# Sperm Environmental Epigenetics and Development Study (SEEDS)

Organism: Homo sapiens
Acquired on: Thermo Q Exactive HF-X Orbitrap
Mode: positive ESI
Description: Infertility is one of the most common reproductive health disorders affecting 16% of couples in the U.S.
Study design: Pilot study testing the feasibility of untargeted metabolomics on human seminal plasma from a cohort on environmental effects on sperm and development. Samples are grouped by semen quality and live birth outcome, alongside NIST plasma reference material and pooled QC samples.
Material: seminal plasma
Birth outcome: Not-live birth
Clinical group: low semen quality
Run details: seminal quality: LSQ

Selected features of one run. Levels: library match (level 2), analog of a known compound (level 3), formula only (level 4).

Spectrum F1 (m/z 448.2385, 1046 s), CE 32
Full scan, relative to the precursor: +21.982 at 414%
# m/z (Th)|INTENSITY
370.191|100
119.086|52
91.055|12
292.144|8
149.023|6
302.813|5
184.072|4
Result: Tentative: 2-(2H-Benzotriazol-2-yl)-4,6-bis(1-methyl-1-phenylethyl)phenol (C30H29N3O, [M+H]+), CC(C)(c1ccccc1)c1cc(-n2nc3ccccc3n2)c(O)c(C(C)(C)c2ccccc2)c1, or a close isomer.
Fragment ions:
91.055 C7H7+
119.086 C9H11+
292.144 C18H18N3O+
370.191 C24H24N3O+ (C6H6 lost)

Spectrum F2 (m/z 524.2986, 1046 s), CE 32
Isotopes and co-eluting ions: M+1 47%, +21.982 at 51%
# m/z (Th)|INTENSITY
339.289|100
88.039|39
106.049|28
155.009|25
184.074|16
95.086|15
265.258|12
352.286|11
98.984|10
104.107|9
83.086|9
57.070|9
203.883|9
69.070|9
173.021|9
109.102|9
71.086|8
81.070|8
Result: [M+H]+ of C24H46NO9P. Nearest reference: LPS 18:1; the fit is partial. The chain is known only by its carbons and double bonds. Belongs to lysophosphatidylserine.
Fragment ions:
81.070 C6H9+
88.039 C3H6NO2+
98.984 H4O4P+
106.049 C3H8NO3+
109.102 C8H13+
173.021 C3H10O6P+
339.289 C21H39O3+
352.286 C21H38NO3+

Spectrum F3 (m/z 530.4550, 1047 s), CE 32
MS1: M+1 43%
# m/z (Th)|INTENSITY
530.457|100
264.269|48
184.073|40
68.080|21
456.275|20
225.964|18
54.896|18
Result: No confident match or formula.

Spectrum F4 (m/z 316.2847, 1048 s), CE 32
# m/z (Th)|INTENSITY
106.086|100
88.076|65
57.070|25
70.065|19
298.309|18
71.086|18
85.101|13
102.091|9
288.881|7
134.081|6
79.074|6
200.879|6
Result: Ion formula C18H38NO3+; adduct and structure open.
Chance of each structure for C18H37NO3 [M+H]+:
25% N,N-bis(2-hydroxyethyl)tetradecanamide, CCCCCCCCCCCCCC(=O)N(CCO)CCO
75% other
Fragment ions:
57.070 C4H9+
70.065 C4H8N+
71.086 C5H11+
85.101 C6H13+
88.076 C4H10NO+
102.091 C5H12NO+
106.086 C4H12NO2+
134.081 C5H12NO3+

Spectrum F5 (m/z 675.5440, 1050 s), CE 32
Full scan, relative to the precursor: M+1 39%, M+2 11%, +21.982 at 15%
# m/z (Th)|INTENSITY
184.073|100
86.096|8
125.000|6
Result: sphingomyelin; SM 32:1;O2; C37H75N2O6P; [M+H]+.
Fragment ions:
86.096 C5H12N+
125.000 C2H6O4P+
184.073 C5H15NO4P+

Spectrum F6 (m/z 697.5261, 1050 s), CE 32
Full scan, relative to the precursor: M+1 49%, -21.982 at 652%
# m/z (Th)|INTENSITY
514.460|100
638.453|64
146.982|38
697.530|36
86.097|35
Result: [M+Na]+ of SM 32:1;O2, C37H75N2O6P.
Fragment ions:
86.097 C5H12N+
146.982 C2H5NaO4P+
514.460 C32H61NNaO2+
638.453 C34H66NNaO6P+ (C3H9N lost)
697.530 precursor

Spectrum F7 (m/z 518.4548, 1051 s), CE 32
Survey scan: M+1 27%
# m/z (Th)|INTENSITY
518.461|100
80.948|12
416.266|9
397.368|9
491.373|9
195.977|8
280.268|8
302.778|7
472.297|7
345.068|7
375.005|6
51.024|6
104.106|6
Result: Unassigned.

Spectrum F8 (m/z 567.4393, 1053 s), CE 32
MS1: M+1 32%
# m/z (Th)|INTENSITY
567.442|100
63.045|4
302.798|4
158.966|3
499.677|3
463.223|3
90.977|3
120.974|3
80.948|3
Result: Unassigned.

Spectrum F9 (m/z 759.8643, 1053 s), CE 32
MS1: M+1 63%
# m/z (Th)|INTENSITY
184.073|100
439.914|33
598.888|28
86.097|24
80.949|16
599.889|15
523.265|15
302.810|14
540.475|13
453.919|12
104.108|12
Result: Unassigned.

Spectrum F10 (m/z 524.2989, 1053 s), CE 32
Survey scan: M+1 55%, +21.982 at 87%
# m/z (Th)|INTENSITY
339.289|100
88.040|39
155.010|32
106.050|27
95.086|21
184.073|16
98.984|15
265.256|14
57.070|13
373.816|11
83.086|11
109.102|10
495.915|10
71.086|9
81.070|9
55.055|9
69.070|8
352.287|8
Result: [M+H]+ of LPS 18:1, C24H46NO9P.
Fragment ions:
55.055 C4H7+
57.070 C4H9+
69.070 C5H9+
71.086 C5H11+
81.070 C6H9+
83.086 C6H11+
88.040 C3H6NO2+
95.086 C7H11+
98.984 H4O4P+
106.050 C3H8NO3+
109.102 C8H13+
155.010 C3H8O5P+
184.073 C5H15NO4P+
339.289 C21H39O3+

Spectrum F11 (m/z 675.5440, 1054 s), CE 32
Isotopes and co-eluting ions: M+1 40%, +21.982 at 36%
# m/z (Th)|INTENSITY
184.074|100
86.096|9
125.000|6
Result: Lipid: SM 32:1;O2 (C37H75N2O6P, [M+H]+).
Fragment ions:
86.096 C5H12N+
125.000 C2H6O4P+
184.074 C5H15NO4P+

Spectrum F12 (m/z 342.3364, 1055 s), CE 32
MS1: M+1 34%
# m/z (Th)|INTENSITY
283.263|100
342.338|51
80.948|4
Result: C21H44NO2+; most likely C21H44NO2 as [M]+. No structure assigned. Class: Organonitrogen compounds.
Chance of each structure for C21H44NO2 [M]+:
53% hexadecanoylcholine, CCCCCCCCCCCCCCCC(=O)OCC[N+](C)(C)C
47% other
Fragment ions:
283.263 C18H35O2+ (C3H9N lost)
342.338 precursor

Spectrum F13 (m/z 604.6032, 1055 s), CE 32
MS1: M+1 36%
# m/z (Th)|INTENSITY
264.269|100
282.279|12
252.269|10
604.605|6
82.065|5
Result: Lipid: Cer 18:1;O2/22:0 (C40H79NO3, [M+H-H2O]+). Double-bond positions are not determined.
Fragment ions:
82.065 C5H8N+
252.269 C17H34N+
264.269 C18H34N+
282.279 C18H36NO+
604.605 precursor

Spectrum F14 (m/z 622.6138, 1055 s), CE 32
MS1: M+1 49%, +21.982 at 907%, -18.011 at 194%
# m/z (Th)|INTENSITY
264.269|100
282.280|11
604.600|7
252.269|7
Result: Head-group and chain ions give ceramide: Cer 18:1;O2/22:0, C40H79NO3, [M+H]+.
Fragment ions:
252.269 C17H34N+
264.269 C18H34N+
282.280 C18H36NO+

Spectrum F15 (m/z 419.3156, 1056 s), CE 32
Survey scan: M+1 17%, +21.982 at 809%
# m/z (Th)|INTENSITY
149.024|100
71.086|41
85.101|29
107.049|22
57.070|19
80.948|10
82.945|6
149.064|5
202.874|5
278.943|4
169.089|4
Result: Formula only (level 4): C26H42O4, [M+H]+.
Fragment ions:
57.070 C4H9+
71.086 C5H11+
85.101 C6H13+
107.049 C7H7O+
149.024 C8H5O3+

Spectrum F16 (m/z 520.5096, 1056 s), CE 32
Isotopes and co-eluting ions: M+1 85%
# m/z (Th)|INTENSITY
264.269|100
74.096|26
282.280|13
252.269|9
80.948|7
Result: Not annotated.

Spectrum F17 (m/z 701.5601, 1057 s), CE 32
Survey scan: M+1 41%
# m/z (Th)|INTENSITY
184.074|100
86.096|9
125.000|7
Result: Fragments are those of a sphingomyelin. Mass fits SM 34:2;O2, C39H77N2O6P, as [M+H]+.
Fragment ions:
86.096 C5H12N+
125.000 C2H6O4P+
184.074 C5H15NO4P+

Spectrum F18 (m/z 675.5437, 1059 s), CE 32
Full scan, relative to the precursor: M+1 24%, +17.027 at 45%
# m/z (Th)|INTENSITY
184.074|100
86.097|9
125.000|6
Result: SM 32:1;O2, C37H75N2O6P, [M+H]+; sphingomyelin by its class-specific fragments.
Fragment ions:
86.097 C5H12N+
125.000 C2H6O4P+
184.074 C5H15NO4P+

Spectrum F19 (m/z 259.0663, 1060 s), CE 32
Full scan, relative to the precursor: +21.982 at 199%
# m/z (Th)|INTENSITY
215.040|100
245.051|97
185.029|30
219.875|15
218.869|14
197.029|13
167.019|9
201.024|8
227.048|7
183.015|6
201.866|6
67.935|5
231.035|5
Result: No annotation.

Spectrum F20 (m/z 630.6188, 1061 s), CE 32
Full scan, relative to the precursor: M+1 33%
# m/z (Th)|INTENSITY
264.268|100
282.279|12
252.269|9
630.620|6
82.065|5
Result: Fragments are those of a ceramide. Mass fits Cer 18:1;O2/24:1, C42H81NO3, as [M+H-H2O]+. Double-bond positions are not determined.
Fragment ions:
82.065 C5H8N+
252.269 C17H34N+
264.268 C18H34N+
282.279 C18H36NO+
630.620 precursor

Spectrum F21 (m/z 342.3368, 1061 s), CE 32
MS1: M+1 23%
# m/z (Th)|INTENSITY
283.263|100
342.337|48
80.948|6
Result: C21H44NO2+; most likely C21H44NO2 as [M]+. No structure assigned. Class: Organonitrogen compounds.
Chance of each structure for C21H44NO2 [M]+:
53% hexadecanoylcholine, CCCCCCCCCCCCCCCC(=O)OCC[N+](C)(C)C
47% other
Fragment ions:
283.263 C18H35O2+ (C3H9N lost)
342.337 precursor

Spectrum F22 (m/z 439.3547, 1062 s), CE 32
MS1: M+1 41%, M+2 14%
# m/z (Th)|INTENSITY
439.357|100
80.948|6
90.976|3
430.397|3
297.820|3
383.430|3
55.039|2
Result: No annotation.

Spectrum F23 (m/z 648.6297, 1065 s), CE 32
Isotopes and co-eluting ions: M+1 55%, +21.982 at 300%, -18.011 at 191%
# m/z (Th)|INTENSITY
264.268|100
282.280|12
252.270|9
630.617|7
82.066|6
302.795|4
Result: Lipid: Cer 18:1;O2/24:1 (C42H81NO3, [M+H]+).
Fragment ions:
82.066 C5H8N+
252.270 C17H34N+
264.268 C18H34N+
630.617 C42H80NO2+ (H2O lost)

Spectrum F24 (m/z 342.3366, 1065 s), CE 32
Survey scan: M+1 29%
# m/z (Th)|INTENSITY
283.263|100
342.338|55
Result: C21H44NO2+; most likely C21H44NO2 as [M]+. No structure assigned. Class: Organonitrogen compounds.
Chance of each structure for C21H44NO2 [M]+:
53% hexadecanoylcholine, CCCCCCCCCCCCCCCC(=O)OCC[N+](C)(C)C
47% other
Fragment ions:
283.263 C18H35O2+ (C3H9N lost)
342.338 precursor

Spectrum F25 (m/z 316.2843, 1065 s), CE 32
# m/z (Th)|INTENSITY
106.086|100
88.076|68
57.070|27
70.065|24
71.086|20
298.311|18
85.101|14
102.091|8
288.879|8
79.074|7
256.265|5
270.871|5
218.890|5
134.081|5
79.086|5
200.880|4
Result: Ion formula C18H38NO3+; adduct and structure open.
Chance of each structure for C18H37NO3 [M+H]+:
25% N,N-bis(2-hydroxyethyl)tetradecanamide, CCCCCCCCCCCCCC(=O)N(CCO)CCO
75% other
Fragment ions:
57.070 C4H9+
70.065 C4H8N+
71.086 C5H11+
85.101 C6H13+
88.076 C4H10NO+
102.091 C5H12NO+
106.086 C4H12NO2+
134.081 C5H12NO3+

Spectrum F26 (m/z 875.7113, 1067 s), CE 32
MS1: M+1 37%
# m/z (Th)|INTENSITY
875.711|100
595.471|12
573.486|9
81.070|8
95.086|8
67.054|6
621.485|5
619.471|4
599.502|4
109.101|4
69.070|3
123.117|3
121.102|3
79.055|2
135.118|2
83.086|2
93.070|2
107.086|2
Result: C55H96NaO6+; most likely C55H96O6 as [M+Na]+. No structure assigned. Class: Glycerolipids.
Fragment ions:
67.054 C5H7+
69.070 C5H9+
79.055 C6H7+
81.070 C6H9+
83.086 C6H11+
93.070 C7H9+
95.086 C7H11+
107.086 C8H11+
109.101 C8H13+
121.102 C9H13+
123.117 C9H15+
135.118 C10H15+
573.486 C35H66NaO4+
619.471 C39H64NaO4+
621.485 C39H66NaO4+
875.711 precursor

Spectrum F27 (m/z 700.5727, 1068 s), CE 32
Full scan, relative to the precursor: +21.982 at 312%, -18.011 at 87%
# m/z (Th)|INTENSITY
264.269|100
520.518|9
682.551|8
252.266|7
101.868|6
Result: [M+H]+ of HexCer 18:1;O2/16:0, C40H77NO8 (rule-based lipid annotation). Double-bond positions are not determined.
Fragment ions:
264.269 C18H34N+

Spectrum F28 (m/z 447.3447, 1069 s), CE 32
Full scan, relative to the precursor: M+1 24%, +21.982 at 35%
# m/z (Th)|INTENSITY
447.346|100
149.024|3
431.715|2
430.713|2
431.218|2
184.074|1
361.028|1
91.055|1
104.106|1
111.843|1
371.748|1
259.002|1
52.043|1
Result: No annotation.

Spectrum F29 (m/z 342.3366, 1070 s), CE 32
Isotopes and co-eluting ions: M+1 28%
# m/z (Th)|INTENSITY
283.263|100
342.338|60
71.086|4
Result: C21H44NO2+; most likely C21H44NO2 as [M]+. No structure assigned. Class: Organonitrogen compounds.
Chance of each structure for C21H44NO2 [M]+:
53% hexadecanoylcholine, CCCCCCCCCCCCCCCC(=O)OCC[N+](C)(C)C
47% other
Fragment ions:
71.086 C5H11+
283.263 C18H35O2+ (C3H9N lost)
342.338 precursor
